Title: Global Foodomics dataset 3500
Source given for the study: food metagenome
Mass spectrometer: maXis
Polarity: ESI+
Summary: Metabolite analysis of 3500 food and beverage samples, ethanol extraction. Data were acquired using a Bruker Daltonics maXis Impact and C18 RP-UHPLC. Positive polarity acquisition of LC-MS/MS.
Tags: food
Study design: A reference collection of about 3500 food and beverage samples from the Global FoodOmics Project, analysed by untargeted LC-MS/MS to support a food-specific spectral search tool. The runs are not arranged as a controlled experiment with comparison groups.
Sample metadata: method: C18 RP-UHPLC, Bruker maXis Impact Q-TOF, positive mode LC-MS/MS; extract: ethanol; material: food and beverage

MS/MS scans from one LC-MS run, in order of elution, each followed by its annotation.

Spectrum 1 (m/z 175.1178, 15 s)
strong (>30%): 70.0645 [C4H8N+]
medium (5-30%): 116.0702 [C5H10NO2+] 130.0963 [C5H12N3O+] 175.1189 [C6H15N4O2+ (precursor)]
weak (<5%): 71.0481 71.0685 72.0790 73.0607 84.0820 87.0446 [C4H7O2+] 98.0590 [C5H8NO+] 110.0976 112.0844 128.0728 128.1053 158.0923
ID: Composition C6H15N4O2+; not identified further.

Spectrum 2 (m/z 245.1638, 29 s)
strong (>30%): 98.0955 [C6H12N+] 245.1636 [C15H21N2O+ (precursor)]
medium (5-30%): 99.0985
weak (<5%): 70.0647 84.0432 [C4H6NO+] 84.0792 96.0808 [C6H10N+] 105.0655 109.0641 110.0616 124.0751 [C7H10NO+] 136.1093 148.1113 [C10H14N+] 184.0972 203.1154 204.1216
ID: Ion C15H21N2O+, likely [M+H]+ of C15H20N2O; structure open.
Ranked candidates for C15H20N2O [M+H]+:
  14% Rhombifoline, C=CCCN1CC2CC(C1)c1cccc(=O)n1C2
  13% Thermopsine, O=c1cccc2n1CC1CC2CN2CCCCC12
  73% something else

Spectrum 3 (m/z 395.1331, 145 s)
strong (>30%): 233.0805 [C13H13O4+ (piece *c1c(O)cc(C)c2c(=O)cc(CC(C)=O)oc12)] 245.0803 [C14H13O4+] 275.0905 [C15H15O5+] 299.0901 [C17H15O5+] 359.1120 [C19H19O7+]
medium (5-30%): 203.0701 [C12H11O3+] 204.0751 215.0704 [C13H11O3+] 217.0861 [C13H13O3+] 234.0833 243.0995 [C15H15O3+] 246.0858 257.0799 [C15H13O4+] 259.0964 [C15H15O4+] 263.0927 [C14H15O5+] 269.0804 [C16H13O4+] 271.0957 [C16H15O4+] 276.0959 285.1124 [C17H17O4+] 287.0928 [C16H15O5+] 305.1005 [C16H17O6+] 313.1033 [C18H17O5+] 317.1020 [C17H17O6+] 329.1024 [C18H17O6+] 341.1017 [C19H17O6+] 360.1152 377.1220 [C19H21O8+] 395.1335 [C19H23O9+ (precursor)]
ID: Level 2: aloesin | C19H22O9 | [M+H]+ | CC(=O)Cc1cc(=O)c2c(C)cc(O)c(C3OC(CO)C(O)C(O)C3O)c2o1

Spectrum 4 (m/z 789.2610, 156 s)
strong (>30%): 395.1335 [C19H23O9+]
medium (5-30%): 275.0919 [C15H15O5+] 299.0912 [C17H15O5+] 329.1009 [C18H17O6+] 359.1110 [C19H19O7+] 377.1225 [C19H21O8+] 396.1365 397.1396
weak (<5%): 276.0939 300.0974 341.1043 378.1272 417.1151 [C21H21O9+]
ID: Composition C38H45O18+; not identified further.

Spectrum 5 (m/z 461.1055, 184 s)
strong (>30%): 299.0516 [C16H11O6+] 461.1045 [C22H21O11+ (precursor)]
medium (5-30%): 300.0553 419.0949 [C20H19O10+]
weak (<5%): 185.0961 257.0416 [C14H9O5+] 301.0578
ID: Composition C22H21O11+; not identified further.

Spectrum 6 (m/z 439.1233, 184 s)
strong (>30%): 259.0594 [C14H11O5+]
medium (5-30%): 123.0432 [C7H7O2+] 189.0538 [C11H9O3+] 190.0607 191.0691 [C11H11O3+] 193.0492 [C10H9O4+] 217.0491 [C12H9O4+] 231.0648 [C13H11O4+] 235.0596 [C12H11O5+] 260.0631 277.0695 [C14H13O6+]
weak (<5%): 151.0373 163.0737 192.0736 218.0513 232.0690 236.0620 301.0700 [C16H13O6+]
ID: Ion C20H23O11+, likely [M+H]+ of C20H22O11; structure open.

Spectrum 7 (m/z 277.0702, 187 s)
strong (>30%): 123.0434 [C7H7O2+] 190.0617 191.0687 [C11H11O3+] 259.0593 [C14H11O5+]
medium (5-30%): 121.0644 [C8H9O+] 145.0662 151.0370 [C8H7O3+] 161.0589 [C10H9O2+] 163.0746 [C10H11O2+] 165.0544 [C9H9O3+] 176.0460 185.0585 [C12H9O2+] 189.0546 [C11H9O3+] 193.0477 [C10H9O4+] 194.0517 213.0523 [C13H9O3+] 217.0492 [C12H9O4+] 231.0636 [C13H11O4+] 235.0589 [C12H11O5+] 260.0630
weak (<5%): 111.0063 124.0469 135.0792 147.0452 175.0380 [C10H7O3+] 192.0706 201.0438 203.0672
ID: Composition C14H13O6+; not identified further.

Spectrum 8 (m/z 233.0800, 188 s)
strong (>30%): 191.0694 [C11H11O3+]
medium (5-30%): 123.0439 [C7H7O2+] 151.0384 [C8H7O3+] 190.0612 233.0800 [C13H13O4+ (precursor)]
weak (<5%): 79.0534 81.0686 107.0494 176.0400 192.0725 214.0591
ID: Composition C13H13O4+; not identified further.

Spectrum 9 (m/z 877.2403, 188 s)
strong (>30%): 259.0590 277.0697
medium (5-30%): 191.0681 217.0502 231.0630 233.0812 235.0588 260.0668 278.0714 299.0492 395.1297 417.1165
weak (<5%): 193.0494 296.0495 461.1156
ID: Not annotated.

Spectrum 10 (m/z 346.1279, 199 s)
strong (>30%): 123.0436 [C7H7O2+] 165.0539 [C9H9O3+] 177.0545 [C10H9O3+] 191.0689 [C11H11O3+] 193.0485 [C10H9O4+] 217.0490 [C12H9O4+] 235.0592 [C12H11O5+] 259.0591 [C14H11O5+]
medium (5-30%): 70.0651 [C4H8N+] 117.0320 [C8H5O+] 121.0268 [C7H5O2+] 138.0545 [C7H8NO2+] 145.0277 [C9H5O2+] 149.0582 [C9H9O2+] 151.0374 [C8H7O3+] 154.0844 [C8H12NO2+] 189.0552 [C11H9O3+] 190.0617 218.0518 231.0638 [C13H11O4+] 232.0677 233.0792 [C13H13O4+] 260.0627 269.0808 [C16H13O4+] 287.0913 [C16H15O5+] 311.0916 [C18H15O5+] 328.1172 [C18H18NO5+] 346.1263 [C18H20NO6+ (precursor)]
ID: Ion formula probably C18H20NO6+.

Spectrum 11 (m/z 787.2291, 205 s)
strong (>30%): 317.0654 [C16H13O7+] 479.1183
medium (5-30%): 318.0685 480.1222
weak (<5%): 319.0706 439.1562
ID: Composition C34H43O21+; not identified further.
Ranked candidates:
  12% COc1cc(-c2oc3cc(OC4OC(COC5OC(C)C(O)C(O)C5O)C(O)C(O)C4O)cc(O)c3c(=O)c2OC2OC(CO)C(O)C(O)C2O)ccc1O as [M+H]+
  8% COc1cc(-c2oc3cc(OC4OC(CO)C(O)C(O)C4O)cc(O)c3c(=O)c2OC2OC(COC3OC(C)C(O)C(O)C3O)C(O)C(O)C2O)ccc1O as [M+H]+
  7% COc1ccc(-c2oc3cc(OC4OC(CO)C(O)C(O)C4O)cc(O)c3c(=O)c2OC2OC(COC3OC(C)C(O)C(O)C3O)C(O)C(O)C2O)cc1O as [M+H]+
  7% COc1cc(-c2[o+]c3cc(O)cc(OC4OC(CO)C(O)C(O)C4O)c3cc2OC2OC(COC3OC(C)C(O)C(O)C3O)C(O)C(O)C2O)cc(O)c1O as [M]+
  66% something else

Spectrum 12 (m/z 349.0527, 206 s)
strong (>30%): 177.0539 [C10H9O3+]
medium (5-30%): 117.0326 [C8H5O+] 145.0282 [C9H5O2+] 149.0586 [C9H9O2+] 163.0369 173.0047 [C4H6NaO6+] 178.0568
weak (<5%): 89.0376 151.0369 191.0685 192.0710 199.0379 [C12H7O3+] 217.0488 259.0635 260.0640
ID: Composition C14H14NaO9+; not identified further.

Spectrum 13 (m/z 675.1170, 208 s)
strong (>30%): 173.0050 [C4H6NaO6+] 177.0540 [C10H9O3+] 199.0359 [C10H8NaO3+] 349.0520
medium (5-30%): 178.0569 350.0530
weak (<5%): 137.0571 138.0535 145.0264 217.0464 287.0555 346.1267 346.9576 351.0557 425.0411
ID: Ion C28H28NaO18+, likely [2M+Na]+ of C14H14O9; structure open. This ion alone may not settle the call.

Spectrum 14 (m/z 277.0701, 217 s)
strong (>30%): 123.0429 [C7H7O2+] 190.0619 191.0692 [C11H11O3+] 217.0488 [C12H9O4+] 259.0591 [C14H11O5+]
medium (5-30%): 121.0638 [C8H9O+] 124.0464 145.0632 [C10H9O+] 147.0444 [C9H7O2+] 151.0376 [C8H7O3+] 161.0587 [C10H9O2+] 163.0744 [C10H11O2+] 165.0537 [C9H9O3+] 176.0455 185.0578 [C12H9O2+] 189.0536 [C11H9O3+] 193.0495 [C10H9O4+] 213.0539 [C13H9O3+] 218.0513 231.0660 [C13H11O4+] 233.0800 [C13H13O4+] 235.0593 [C12H11O5+] 260.0633
weak (<5%): 107.0489 [C7H7O+] 111.0069 [C5H3O3+] 162.0628 163.0384 192.0712
ID: Composition C14H13O6+; not identified further.

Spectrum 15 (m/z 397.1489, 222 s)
strong (>30%): 191.0698 [C11H11O3+] 235.0959 [C13H15O4+]
medium (5-30%): 217.0863 [C13H13O3+] 233.0803 [C13H13O4+] 236.0987
weak (<5%): 151.0379 189.0917 192.0728 203.0685 245.0796 275.0920 [C15H15O5+] 299.0922
ID: Ion C19H25O9+, likely [M+H]+ of C19H24O9; structure open.

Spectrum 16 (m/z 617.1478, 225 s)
strong (>30%): 471.0900 540.0059 617.1466 [C27H30NaO15+ (precursor)]
medium (5-30%): 185.0413 [C6H10NaO5+] 287.0540 309.0364 387.0538 393.9700 415.9729 472.0931 475.9927 477.9891 558.0154
weak (<5%): 308.0276 310.0400 331.9535 351.9583 361.0251 379.0321 413.9781 455.0928 455.9890 457.9818 468.0799 473.0950 487.0577 611.0510
ID: Ion C27H30NaO15+, likely [M+Na]+ of C27H30O15; structure open.
Ranked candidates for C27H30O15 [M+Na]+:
  30% Kaempferol-3-O-glucoside-7-O-rhamnoside, CC1OC(Oc2cc(O)c3c(=O)c(OC4OC(CO)C(O)C(O)C4O)c(-c4ccc(O)cc4)oc3c2)C(O)C(O)C1O
  4% kaempferol 3-O-rhamnoside-7-O-glucoside, CC1OC(Oc2c(-c3ccc(O)cc3)oc3cc(OC4OC(CO)C(O)C(O)C4O)cc(O)c3c2=O)C(O)C(O)C1O
  66% something else

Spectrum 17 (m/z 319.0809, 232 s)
strong (>30%): 151.0384 [C8H7O3+] 191.0691 [C11H11O3+] 259.0587 [C14H11O5+]
medium (5-30%): 111.0082 [C5H3O3+ (piece *c1cc(=O)cc(O)o1)] 127.0383 [C6H7O3+ (piece *Cc1cc(=O)cc(O)o1)] 152.0404 153.0165 [C7H5O4+] 190.0626 192.0731 217.0469 [C12H9O4+] 260.0634
weak (<5%): 68.9961 [C3HO2+] 79.0528 101.0590 109.0284 125.0580 [C7H9O2+] 147.0431 163.0760 193.0489 [C10H9O4+ (piece *C1(O)CC(=O)c2c(C)cc(O)cc2O1)] 203.1157
ID: Neutral formula C16H14O7 ([M+H]+); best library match Octoketide 4b, SMILES Cc1cc(O)cc2c1C(=O)CC(O)(Cc1cc(=O)cc(O)o1)O2.

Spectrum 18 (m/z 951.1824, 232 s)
strong (>30%): 487.0836
medium (5-30%): 127.0387 [C6H7O3+] 150.9892 259.0083 [C9H7O9+] 277.0205 [C9H9O10+] 295.0288 303.0518 325.0325 403.0535 488.0311 488.0901 489.0910 633.1360
weak (<5%): 571.0450 589.0548
ID: Composition C42H40NaO24+; not identified further. Class: Flavonoids.

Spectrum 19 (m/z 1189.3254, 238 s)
strong (>30%): 287.0546 [C15H11O6+]
medium (5-30%): 288.0583 449.1074 [C21H21O11+]
weak (<5%): 147.0648 289.0606 450.1103 595.1673 617.1477
ID: Composition C54H61O30+; not identified further.
Ranked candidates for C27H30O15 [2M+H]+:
  18% kaempferol-3-O-rutinoside, CC1OC(OCC2OC(Oc3c(-c4ccc(O)cc4)oc4cc(O)cc(O)c4c3=O)C(O)C(O)C2O)C(O)C(O)C1O
  5% Kaempferol-7-O-neohesperidoside, CC1OC(OC2C(Oc3c(-c4ccc(O)cc4)oc4cc(O)cc(O)c4c3=O)OC(CO)C(O)C2O)C(O)C(O)C1O
  4% kaempferol 3-O-rhamnoside-7-O-glucoside, CC1OC(Oc2c(-c3ccc(O)cc3)oc3cc(OC4OC(CO)C(O)C(O)C4O)cc(O)c3c2=O)C(O)C(O)C1O
  4% Kaempferol 7-O-rutinoside, CC1OC(OCC2OC(Oc3cc(O)c4c(=O)c(O)c(-c5ccc(O)cc5)oc4c3)C(O)C(O)C2O)C(O)C(O)C1O
  3% Kaempferol-3-O-glucoside-3''-rhamnoside, CC1OC(OC2C(O)C(CO)OC(Oc3c(-c4ccc(O)cc4)oc4cc(O)cc(O)c4c3=O)C2O)C(O)C(O)C1O
  66% something else

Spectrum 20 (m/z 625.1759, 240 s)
strong (>30%): 317.0651 [C16H13O7+]
medium (5-30%): 318.0684 622.0287
weak (<5%): 319.0704 623.0315
ID: Level 2: isorhamnetin-3-O-rutinoside | C28H32O16 | [M+H]+ | COc1cc(-c2oc3cc(O)cc(O)c3c(=O)c2OC2OC(COC3OC(C)C(O)C(O)C3O)C(O)C(O)C2O)ccc1O Ambiguous: Isorhamnetin 3-O-neohesperidoside (COc1cc(-c2oc3cc(O)cc(O)c3c(=O)c2OC2OC(CO)C(O)C(O)C2OC2OC(C)C(O)C(O)C2O)ccc1O) fits too.

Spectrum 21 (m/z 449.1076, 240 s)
strong (>30%): 287.0536 [C15H11O6+]
medium (5-30%): 233.0789 [C13H13O4+] 288.0571
weak (<5%): 159.0951 329.1370
ID: Composition C21H21O11+; not identified further. Class: Flavonoids.

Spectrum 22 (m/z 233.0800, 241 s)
strong (>30%): 191.0693 [C11H11O3+]
medium (5-30%): 151.0382 [C8H7O3+] 190.0618 192.0727 233.0801 [C13H13O4+ (precursor)]
weak (<5%): 176.0455
ID: Ion C13H13O4+, likely [M+H]+ of C13H12O4; structure open.
Ranked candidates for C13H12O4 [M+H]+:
  22% Aloesone, CC(=O)Cc1cc(=O)c2c(C)cc(O)cc2o1
  6% 2-acetonyl-5-hydroxy-7-methyl chromone, CC(=O)Cc1cc(=O)c2c(O)cc(C)cc2o1
  72% something else
